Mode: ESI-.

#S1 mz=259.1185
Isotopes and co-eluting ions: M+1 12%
strong (>30%): 59.0137 [C2H3O2-] 87.0085 [C3H3O3- loss of C9H16O3] 259.1194 [C12H19O6- precursor]
medium (5-30%): 57.0346 [C3H5O-] 73.0296 [C3H5O2- loss of C9H14O4] 95.9598 99.0449 [C5H7O2- loss of C7H12O4] 248.9425 251.1213
Result: Composition C12H19O6-; not identified further. It comes off at 5.6 min. CE 30.

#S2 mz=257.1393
strong (>30%): 87.0091 [C3H3O3- loss of C10H18O2] 102.9184 153.0927 [C9H13O2- loss of C4H8O3] 173.0458 [C7H9O5- loss of C6H12] 257.1395 [C13H21O5- precursor]
Result: Composition C13H21O5-; not identified further. It comes off at 5.5 min. CE 30.

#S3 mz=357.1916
strong (>30%): 59.0139 [C2H3O2-] 87.0088 [C3H3O3-] 143.0714 [C7H11O3-]
medium (5-30%): 57.0347 [C3H5O-] 77.9238
Result: Composition C18H29O7-; not identified further. It comes off at 5.5 min. CE 30.

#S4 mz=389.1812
strong (>30%): 59.0138 [C2H3O2-]
medium (5-30%): 73.9669 87.0088 [C3H3O3-] 99.0455 [C5H7O2-]
Result: Composition C18H29O9-; not identified further. It comes off at 5.6 min. CE 30.

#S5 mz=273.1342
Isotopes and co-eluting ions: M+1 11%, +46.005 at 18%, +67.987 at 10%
strong (>30%): 59.0138 [C2H3O2-] 87.0090 [C3H3O3- loss of C10H18O3] 213.0773 [C10H13O5- loss of C3H8O] 273.1353 [C13H21O6- precursor]
medium (5-30%): 68.0871 169.0870 [C9H13O3- loss of C4H8O3] 217.1714 247.2243 255.1243 [C13H19O5- loss of H2O]
Result: Composition C13H21O6-; not identified further. It comes off at 5.6 min. CE 30.

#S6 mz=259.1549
strong (>30%): 59.0138 [C2H3O2-] 87.0085 [C3H3O3- loss of C10H20O2] 259.1534 [C13H23O5- precursor]
medium (5-30%): 57.0346 [C3H5O-] 99.0450 [C5H7O2- loss of C8H16O3] 111.0814 [C7H11O- loss of C6H12O4] 129.0570 166.1291 207.9747
Result: Composition C13H23O5-; not identified further. It comes off at 5.5 min. CE 30.

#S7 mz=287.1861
strong (>30%): 59.0138 [C2H3O2-]
medium (5-30%): 87.0086 [C3H3O3-] 203.9733 227.9742
weak (<5%): 173.9296 230.2499
Result: Composition C15H27O5-; not identified further. This ion alone may not settle the call. It comes off at 5.6 min. CE 30.

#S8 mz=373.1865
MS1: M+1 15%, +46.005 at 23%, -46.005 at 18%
strong (>30%): 59.0138 [C2H3O2-]
medium (5-30%): 57.0345 [C3H5O-] 185.2245 250.8598
Result: Composition C18H29O8-; not identified further. It comes off at 5.6 min. CE 30.

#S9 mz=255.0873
strong (>30%): 87.0087 [C3H3O3- loss of C9H12O3] 173.0461 [C7H9O5- loss of C5H6O] 228.9452
Result: Composition C12H15O6-; not identified further. It comes off at 5.5 min. CE 30.

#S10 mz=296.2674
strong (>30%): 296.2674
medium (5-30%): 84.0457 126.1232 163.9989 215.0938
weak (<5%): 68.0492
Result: Unassigned. It comes off at 5.6 min. CE 30.

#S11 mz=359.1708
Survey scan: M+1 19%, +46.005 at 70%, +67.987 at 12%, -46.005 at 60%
strong (>30%): 59.0137 [C2H3O2-]
medium (5-30%): 57.0345 [C3H5O-] 83.0995 113.0604 [C6H9O2-] 211.2116
Result: Composition C17H27O8-; not identified further. It comes off at 5.6 min. CE 30.

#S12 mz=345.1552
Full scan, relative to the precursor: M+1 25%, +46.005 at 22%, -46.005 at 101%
strong (>30%): 59.0138 [C2H3O2-] 87.0088 [C3H3O3-]
medium (5-30%): 57.0349 [C3H5O-] 97.0075 97.0658 [C6H9O-] 113.0615 [C6H9O2-] 206.0117 345.1568 [C16H25O8- precursor]
Result: Composition C16H25O8-; not identified further. It comes off at 5.6 min. CE 30.

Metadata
Organism or sample type: Caenorhabditis elegans
Instrument: Thermo Orbitrap ID-X Tribrid
Study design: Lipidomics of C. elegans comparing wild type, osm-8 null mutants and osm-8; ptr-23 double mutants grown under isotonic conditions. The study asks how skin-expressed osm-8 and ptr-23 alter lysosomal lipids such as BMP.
Sample metadata: time: day 1 adult; medium: NGM plates with OP50, 51 mM NaCl; method: negative mode lipidomics, C18; genotype: osm-8(dr170) mutant; material: whole worms (day 1 adults)
Project: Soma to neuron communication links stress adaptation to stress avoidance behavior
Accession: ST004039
